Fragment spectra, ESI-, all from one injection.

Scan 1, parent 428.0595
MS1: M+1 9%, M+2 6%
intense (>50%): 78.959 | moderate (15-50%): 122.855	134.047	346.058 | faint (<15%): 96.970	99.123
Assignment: Unassigned. Observed at 11.2 min. Collision energy 77.

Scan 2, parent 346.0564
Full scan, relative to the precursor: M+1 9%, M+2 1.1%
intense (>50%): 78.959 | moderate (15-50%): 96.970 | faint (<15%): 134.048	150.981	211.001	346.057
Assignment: Putatively adenosine 5'-monophosphate (C10H14N5O7P, [M-H]-): Nc1ncnc2c1ncn2C1OC(COP(=O)(O)O)C(O)C1O The isomer 3'-AMP (Nc1ncnc2c1ncn2C1OC(CO)C(OP(=O)(O)O)C1O) fits about as well. Co-elutes with scan 1, which gives this ion as a fragment: possibly formed in the source. Observed at 11.2 min. Collision energy 77.
Peak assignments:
- 346.057: precursor
- 211.001: C5H8O7P-
- 150.981: C3H4O5P-
- 134.048: C5H4N5-
- 96.970: H2O4P-
- 78.959: O3P-

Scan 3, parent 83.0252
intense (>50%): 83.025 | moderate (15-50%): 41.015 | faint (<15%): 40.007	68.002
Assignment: Ion C3H3N2O-, likely [M-H]- of C3H4N2O; structure open. Confidence 0.99. Observed at 11.2 min. Collision energy 77.
Peak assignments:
- 83.025: precursor
- 68.002: C2N2O-•
Ranked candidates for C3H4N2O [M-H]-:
- N-cyanoacetamide, CC(=O)NC#N (43%)
- not listed (57%)

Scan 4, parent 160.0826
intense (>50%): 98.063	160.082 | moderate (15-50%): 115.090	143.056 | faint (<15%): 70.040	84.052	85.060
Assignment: No confident match or formula. Observed at 11.2 min. Collision energy 77.

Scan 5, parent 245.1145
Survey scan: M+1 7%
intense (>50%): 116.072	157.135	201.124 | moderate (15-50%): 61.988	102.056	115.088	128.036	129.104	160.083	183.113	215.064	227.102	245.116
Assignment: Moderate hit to Val-Glu, CC(C)C(N)C(=O)NC(CCC(=O)O)C(=O)O; C10H18N2O5 as [M-H]-. The formula is firmer than the structure. Observed at 11.2 min. Collision energy 77.
Peak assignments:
- 245.116: precursor
- 201.124: C9H17N2O3- (loss of CO2)
- 157.135: C8H17N2O- (loss of C2O4)
- 128.036: C5H6NO3-
- 116.072: C5H10NO2-
- 115.088: C5H11N2O-
- 102.056: C4H8NO2-

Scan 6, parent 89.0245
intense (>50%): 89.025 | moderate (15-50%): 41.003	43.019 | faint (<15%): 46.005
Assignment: The ion is C3H5O3-. Confidence 1.00. Observed at 11.3 min. Collision energy 77.
Peak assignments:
- 89.025: precursor
- 43.019: C2H3O- (loss of CH2O2)
- 41.003: C2HO- (loss of CH4O2)

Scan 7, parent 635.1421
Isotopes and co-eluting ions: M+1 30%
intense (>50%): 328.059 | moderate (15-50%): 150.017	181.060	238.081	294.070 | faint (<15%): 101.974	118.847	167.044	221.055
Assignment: No confident match or formula. Observed at 11.3 min. Collision energy 77.

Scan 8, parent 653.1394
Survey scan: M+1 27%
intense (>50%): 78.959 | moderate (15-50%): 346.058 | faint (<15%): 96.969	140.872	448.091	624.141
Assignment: No annotation. Observed at 11.3 min. Collision energy 77.

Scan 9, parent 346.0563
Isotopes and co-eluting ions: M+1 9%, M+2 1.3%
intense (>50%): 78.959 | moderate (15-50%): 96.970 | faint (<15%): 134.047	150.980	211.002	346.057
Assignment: [M-H]- of adenosine 5'-monophosphate (C10H14N5O7P); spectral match. Nc1ncnc2c1ncn2C1OC(COP(=O)(O)O)C(O)C1O Ambiguous: 3'-AMP (Nc1ncnc2c1ncn2C1OC(CO)C(OP(=O)(O)O)C1O) fits too. Possibly an in-source product of scan 8. Observed at 11.3 min. Collision energy 77.
Peak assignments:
- 346.057: precursor
- 211.002: C5H8O7P-
- 150.980: C3H4O5P-
- 134.047: C5H4N5-
- 96.970: H2O4P-
- 78.959: O3P-

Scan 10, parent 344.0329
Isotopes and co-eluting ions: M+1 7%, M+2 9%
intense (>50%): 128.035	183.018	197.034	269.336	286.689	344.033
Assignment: Not annotated. Observed at 11.3 min. Collision energy 77.

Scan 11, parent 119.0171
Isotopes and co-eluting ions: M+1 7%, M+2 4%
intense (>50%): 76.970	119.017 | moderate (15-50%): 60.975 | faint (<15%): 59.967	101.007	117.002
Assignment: Tentative composition C4H7O2S-. Likely class: Sulfonyls. Confidence 0.51. Observed at 11.3 min. Collision energy 77.
Peak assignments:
- 119.017: precursor
- 101.007: C4H5OS- (loss of H2O)
- 76.970: CHO2S- (loss of C3H6)
- 60.975: CHOS- (loss of C3H6O)

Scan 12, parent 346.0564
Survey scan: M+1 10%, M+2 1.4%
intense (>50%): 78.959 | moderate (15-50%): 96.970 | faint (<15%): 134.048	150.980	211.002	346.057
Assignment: Level 2: adenosine 5'-monophosphate | C10H14N5O7P | [M-H]- | Nc1ncnc2c1ncn2C1OC(COP(=O)(O)O)C(O)C1O Could also be 3'-AMP (Nc1ncnc2c1ncn2C1OC(CO)C(OP(=O)(O)O)C1O). May be an in-source fragment of scan 8. Observed at 11.4 min. Collision energy 77.
Peak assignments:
- 346.057: precursor
- 150.980: C3H4O5P-
- 134.048: C5H4N5-
- 96.970: H2O4P-
- 78.959: O3P-

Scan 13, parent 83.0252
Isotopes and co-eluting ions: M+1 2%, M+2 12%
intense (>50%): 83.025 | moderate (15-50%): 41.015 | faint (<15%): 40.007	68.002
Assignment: Ion C3H3N2O-, likely [M-H]- of C3H4N2O; structure open. Confidence 0.99. Observed at 11.4 min. Collision energy 77.
Peak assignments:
- 83.025: precursor
- 68.002: C2N2O-•
Ranked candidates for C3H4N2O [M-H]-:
- N-cyanoacetamide, CC(=O)NC#N (43%)
- not listed (57%)

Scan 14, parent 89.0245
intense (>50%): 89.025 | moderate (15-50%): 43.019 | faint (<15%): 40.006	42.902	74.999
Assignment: The ion is C3H5O3-. Confidence 1.00. Observed at 11.4 min. Collision energy 77.
Peak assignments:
- 89.025: precursor
- 43.019: C2H3O- (loss of CH2O2)

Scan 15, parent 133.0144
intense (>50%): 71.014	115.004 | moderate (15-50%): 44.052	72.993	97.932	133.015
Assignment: The ion is C4H5O5-. Confidence 1.00. Observed at 11.5 min. Collision energy 77.
Peak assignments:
- 133.015: precursor
- 115.004: C4H3O4- (loss of H2O)
- 72.993: C2HO3- (loss of C2H4O2)
- 71.014: C3H3O2- (loss of CH2O3)

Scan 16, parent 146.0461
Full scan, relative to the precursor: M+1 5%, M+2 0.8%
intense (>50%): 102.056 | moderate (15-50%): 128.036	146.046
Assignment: [M-H]- of C5H9NO4: glutamic acid, NC(CCC(=O)O)C(=O)O. Likely class: Carboxylic acids and derivatives. Confidence 0.96. Observed at 11.5 min. Collision energy 77.
Peak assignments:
- 146.046: precursor
- 128.036: C5H6NO3- (loss of H2O)
- 102.056: C4H8NO2- (loss of CO2)
Ranked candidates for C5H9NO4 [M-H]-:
- glutamic acid, NC(CCC(=O)O)C(=O)O (96%)
- not listed (4%)

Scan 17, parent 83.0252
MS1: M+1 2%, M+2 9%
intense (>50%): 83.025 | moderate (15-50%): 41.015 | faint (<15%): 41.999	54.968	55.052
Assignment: Ion C3H3N2O-, likely [M-H]- of C3H4N2O; structure open. Confidence 0.97. Observed at 11.5 min. Collision energy 77.
Peak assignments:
- 83.025: precursor
- 41.999: CNO- (loss of C2H3N)
Ranked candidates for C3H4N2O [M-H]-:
- N-cyanoacetamide, CC(=O)NC#N (30%)
- not listed (70%)

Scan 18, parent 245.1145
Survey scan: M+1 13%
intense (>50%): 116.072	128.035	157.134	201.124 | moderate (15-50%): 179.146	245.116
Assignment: Ion C10H17N2O5-, likely [M-H]- of C10H18N2O5; structure open. Likely class: Carboxylic acids and derivatives. Confidence 1.00. Observed at 11.5 min. Collision energy 77.
Peak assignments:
- 245.116: precursor
- 201.124: C9H17N2O3- (loss of CO2)
- 157.134: C8H17N2O- (loss of C2O4)
- 128.035: C5H6NO3-
- 116.072: C5H10NO2-
Ranked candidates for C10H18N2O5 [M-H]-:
- Val-Glu, CC(C)C(N)C(=O)NC(CCC(=O)O)C(=O)O (18%)
- H-glu-val-oh, CC(C)C(NC(=O)C(N)CCC(=O)O)C(=O)O (5%)
- not listed (77%)

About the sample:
Organism or sample type: Escherichia coli
Mass spectrometer: Thermo Orbitrap Exploris 240
Time: 4 h
Dose: 4x MIC
Strain: clinical isolate
Material: bacterial cell pellet
Project: Evaluation of in vitro pharmacodynamic drug interactions of ceftazidime-avibactam with tigecycline in ESBL- (extended spectrum beta-lactamase) and carbapenemase producing Escherichia coli
